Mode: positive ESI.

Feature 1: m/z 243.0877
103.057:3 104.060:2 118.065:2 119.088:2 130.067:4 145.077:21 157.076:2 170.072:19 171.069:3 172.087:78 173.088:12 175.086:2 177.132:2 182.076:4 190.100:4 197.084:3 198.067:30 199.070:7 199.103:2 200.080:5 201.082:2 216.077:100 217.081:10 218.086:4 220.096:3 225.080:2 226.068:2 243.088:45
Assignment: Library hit: lumichrome; C12H10N4O2; [M+H]+; Cc1cc2nc3[nH]c(=O)[nH]c(=O)c3nc2cc1C. Belongs to Organoheterocyclic compounds / Pteridines and derivatives. RT = 3.3 min.
Assigned peaks: 243.088 precursor; 216.077 C11H10N3O2+ (HCN lost); 198.067 C11H8N3O+ (CH3NO lost); 172.087 C10H10N3+ (C2HNO2 lost); 170.072 C10H8N3+ (C2H3NO2 lost); 157.076 C10H9N2+ (C2H2N2O2 lost); 145.077 C9H9N2+ (C3H2N2O2 lost); 118.065 C8H8N+ (C4H3N3O2 lost)

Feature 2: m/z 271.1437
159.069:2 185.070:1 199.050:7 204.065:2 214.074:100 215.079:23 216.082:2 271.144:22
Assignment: [M+H]+ of Quinolactacin A (C16H18N2O2); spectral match. CCC(C)C1NC(=O)c2c1n(C)c1ccccc1c2=O. (Quinolines and derivatives). RT = 3.4 min.
Assigned peaks: 271.144 precursor; 214.074 C12H10N2O2+•; 199.050 C11H7N2O2+ (C5H12 lost); 185.070 C11H9N2O+ (C5H10O lost)

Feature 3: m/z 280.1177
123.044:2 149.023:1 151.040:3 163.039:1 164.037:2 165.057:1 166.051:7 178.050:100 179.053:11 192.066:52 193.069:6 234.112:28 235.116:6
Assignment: Ion C14H18NO5+, likely [M+H]+ of C14H17NO5; structure open. Likely class: Carboxylic acids and derivatives. RT = 3.6 min.
Assigned peaks: 234.112 C13H16NO3+ (CH2O2 lost); 192.066 C10H10NO3+ (C4H8O2 lost); 178.050 C9H8NO3+ (C5H10O2 lost); 166.051 C8H8NO3+ (C6H10O2 lost)
Chance of each structure for C14H17NO5 [M+H]+: CC(C)CC(C(=O)O)N1Cc2c(O)cc(O)cc2C1=O (in silico) 0.22; none of these 0.78

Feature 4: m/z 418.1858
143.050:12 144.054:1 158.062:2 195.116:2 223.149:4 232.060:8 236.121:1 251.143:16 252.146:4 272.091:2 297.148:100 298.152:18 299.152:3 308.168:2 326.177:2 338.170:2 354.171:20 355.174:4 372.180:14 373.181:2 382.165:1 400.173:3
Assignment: Ion C22H28NO7+, likely [M+H]+ of C22H27NO7; structure open. RT = 3.9 min.
Assigned peaks: 372.180 C21H26NO5+ (CH2O2 lost); 354.171 C21H24NO4+ (CH2O2 + H2O lost); 297.148 C19H21O3+ (C3H7NO4 lost); 251.143 C18H19O+ (C4H9NO6 lost); 232.060 C12H10NO4+ (C10H18O3 lost); 223.149 C17H19+ (C5H9NO7 lost); 143.050 C10H7O+

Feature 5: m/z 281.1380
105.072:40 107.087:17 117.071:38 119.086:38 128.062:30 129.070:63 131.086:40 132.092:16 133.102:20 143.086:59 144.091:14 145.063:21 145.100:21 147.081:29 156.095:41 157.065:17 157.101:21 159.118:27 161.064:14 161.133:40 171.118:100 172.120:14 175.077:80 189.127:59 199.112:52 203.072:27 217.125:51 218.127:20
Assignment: Ion C15H21O5+, likely [M+H]+ of C15H20O5; structure open. Likely class: Prenol lipids. RT = 4.2 min.
Assigned peaks: 203.072 C12H11O3+ (C3H10O2 lost); 199.112 C14H15O+ (CH6O4 lost); 189.127 C13H17O+ (C2H4O4 lost); 171.118 C13H15+ (C2H6O5 lost); 161.133 C12H17+ (C3H4O5 lost); 159.118 C12H15+ (C3H6O5 lost); 147.081 C10H11O+ (C5H10O4 lost); 143.086 C11H11+ (C4H10O5 lost); 133.102 C10H13+ (C5H8O5 lost); 131.086 C10H11+ (C5H10O5 lost); 129.070 C10H9+ (C5H12O5 lost); 128.062 C10H8+•; 119.086 C9H11+ (C6H10O5 lost); 117.071 C9H9+ (C6H12O5 lost)
Chance of each structure for C15H20O5 [M+H]+: Koningic acid, CC(C)C1CCC2(CO2)C2C(=O)OCC(C(=O)O)=CC12 0.25; CC(C)C1CCC2=C(C(=O)OC2)C1C=C(CO)C(=O)O 0.15; aspergilloid C, CC(C)C1CCC(C(=O)O)C2C(=O)CC(C(=O)O)=CC12 0.05; none of these 0.55

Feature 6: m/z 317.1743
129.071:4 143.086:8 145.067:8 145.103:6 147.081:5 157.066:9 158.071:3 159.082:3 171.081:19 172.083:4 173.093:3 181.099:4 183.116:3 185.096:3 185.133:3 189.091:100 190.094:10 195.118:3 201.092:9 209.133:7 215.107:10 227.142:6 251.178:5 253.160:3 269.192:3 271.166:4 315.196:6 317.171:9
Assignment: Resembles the [M+H]+ spectrum of 1,4a-dimethyl-9-oxo-7-propan-2-yl-3,4,10,10a-tetrahydro-2H-phenanthrene-1-carboxylic acid (CC(C)c1ccc2c(c1)C(=O)CC1C(C)(C(=O)O)CCCC21C, m/z 315.1955); the precursor differs by +O -CH2. Formula C19H24O4, [M+H]+. The formula is firmer than the structure. RT = 4.4 min.
Assigned peaks: 253.160 C18H21O+ (CH2O2 + H2O lost); 215.107 C14H15O2+ (C5H10O2 lost); 209.133 C16H17+ (C3H8O4 lost); 201.092 C13H13O2+ (C6H12O2 lost); 189.091 C12H13O2+ (C7H12O2 lost); 171.081 C12H11O+ (C7H14O3 lost); 157.066 C11H9O+ (C8H16O3 lost); 147.081 C10H11O+ (C9H14O3 lost)

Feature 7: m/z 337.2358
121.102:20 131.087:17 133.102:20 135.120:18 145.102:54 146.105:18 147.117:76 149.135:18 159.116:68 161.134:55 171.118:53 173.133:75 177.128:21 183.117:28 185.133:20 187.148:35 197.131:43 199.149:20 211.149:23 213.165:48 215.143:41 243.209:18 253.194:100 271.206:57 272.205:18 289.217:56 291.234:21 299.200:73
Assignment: Ion C20H33O4+, likely [M+H]+ of C20H32O4; structure open. RT = 4.5 min.
Assigned peaks: 291.234 C19H31O2+ (CH2O2 lost); 289.217 C19H29O2+ (CH4O2 lost); 271.206 C19H27O+ (CH6O3 lost); 253.194 C19H25+ (CH8O4 lost); 187.148 C14H19+ (C6H14O4 lost); 185.133 C14H17+ (C6H16O4 lost); 183.117 C14H15+ (C6H18O4 lost); 177.128 C12H17O+ (C8H16O3 lost); 173.133 C13H17+ (C7H16O4 lost); 161.134 C12H17+ (C8H16O4 lost); 159.116 C12H15+ (C8H18O4 lost); 147.117 C11H15+ (C9H18O4 lost); 145.102 C11H13+ (C9H20O4 lost); 133.102 C10H13+; 131.087 C10H11+; 121.102 C9H13+

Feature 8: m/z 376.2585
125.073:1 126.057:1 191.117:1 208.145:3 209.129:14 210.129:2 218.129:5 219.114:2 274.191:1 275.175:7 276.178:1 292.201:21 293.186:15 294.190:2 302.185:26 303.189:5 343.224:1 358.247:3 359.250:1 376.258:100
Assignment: Composition C21H34N3O3+; not identified further. Likely class: Benzene and substituted derivatives. RT = 5.2 min.
Assigned peaks: 376.258 precursor; 302.185 C17H24N3O2+ (C4H10O lost); 293.186 C16H25N2O3+ (C5H9N lost); 292.201 C16H26N3O2+ (C5H8O lost); 275.175 C16H23N2O2+ (C5H11NO lost); 219.114 C12H15N2O2+ (C9H19NO lost); 218.129 C12H16N3O+ (C9H18O2 lost); 209.129 C11H17N2O2+ (C10H17NO lost); 208.145 C11H18N3O+ (C10H16O2 lost)

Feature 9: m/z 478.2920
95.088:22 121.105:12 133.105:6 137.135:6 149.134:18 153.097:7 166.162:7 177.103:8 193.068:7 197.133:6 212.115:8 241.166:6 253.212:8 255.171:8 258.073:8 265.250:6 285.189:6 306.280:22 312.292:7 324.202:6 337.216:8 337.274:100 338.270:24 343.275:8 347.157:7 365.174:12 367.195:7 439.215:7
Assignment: [M+H]+ of LPE 18:2, C23H44NO7P (rule-based lipid annotation). The chain is known only by its carbons and double bonds. RT = 5.7 min.
Assigned peaks: 365.174 C16H30O7P+ (C7H15N lost); 338.270 C20H36NO3+ (C3H9O4P lost); 337.274 C21H37O3+ (C2H8NO4P lost); 337.216 C16H34O5P+ (C7H11NO2 lost); 306.280 C20H36NO+ (C3H9O6P lost); 197.133 C15H17+

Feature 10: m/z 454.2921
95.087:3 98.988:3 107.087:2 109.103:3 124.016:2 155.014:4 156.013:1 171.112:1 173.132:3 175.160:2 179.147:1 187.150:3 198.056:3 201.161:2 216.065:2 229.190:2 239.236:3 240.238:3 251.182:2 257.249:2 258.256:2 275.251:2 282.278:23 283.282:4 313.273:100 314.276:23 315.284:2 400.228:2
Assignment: Lipid: LPE 16:0 (C21H44NO7P, [M+H]+). Branching and the place of the chain on the backbone are not determined. RT = 6.0 min.
Assigned peaks: 313.273 C19H37O3+ (C2H8NO4P lost); 282.278 C18H36NO+ (C3H9O6P lost)

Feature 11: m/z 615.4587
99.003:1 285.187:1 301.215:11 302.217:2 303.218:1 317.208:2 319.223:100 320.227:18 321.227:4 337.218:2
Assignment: Composition C36H64NaO6+; not identified further. Likely class: Fatty Acyls. RT = 6.1 min.
Assigned peaks: 319.223 C18H32NaO3+; 301.215 C18H30NaO2+

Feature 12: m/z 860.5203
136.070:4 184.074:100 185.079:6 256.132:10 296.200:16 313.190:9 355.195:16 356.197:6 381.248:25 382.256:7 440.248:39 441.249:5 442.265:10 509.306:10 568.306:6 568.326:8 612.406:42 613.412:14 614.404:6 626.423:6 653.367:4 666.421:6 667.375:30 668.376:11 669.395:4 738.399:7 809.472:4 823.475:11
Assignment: Not annotated. RT = 6.3 min

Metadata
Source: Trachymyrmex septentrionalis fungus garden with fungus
Instrument: maXis
Study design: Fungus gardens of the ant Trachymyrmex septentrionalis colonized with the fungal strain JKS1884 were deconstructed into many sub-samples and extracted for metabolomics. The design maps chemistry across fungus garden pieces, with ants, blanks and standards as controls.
Sample metadata: extract: dichloromethane-methanol 2:1; method: C18 reverse phase, ESI positive, maXis Q-TOF; material: fungus garden; strain: JKS1884
Project: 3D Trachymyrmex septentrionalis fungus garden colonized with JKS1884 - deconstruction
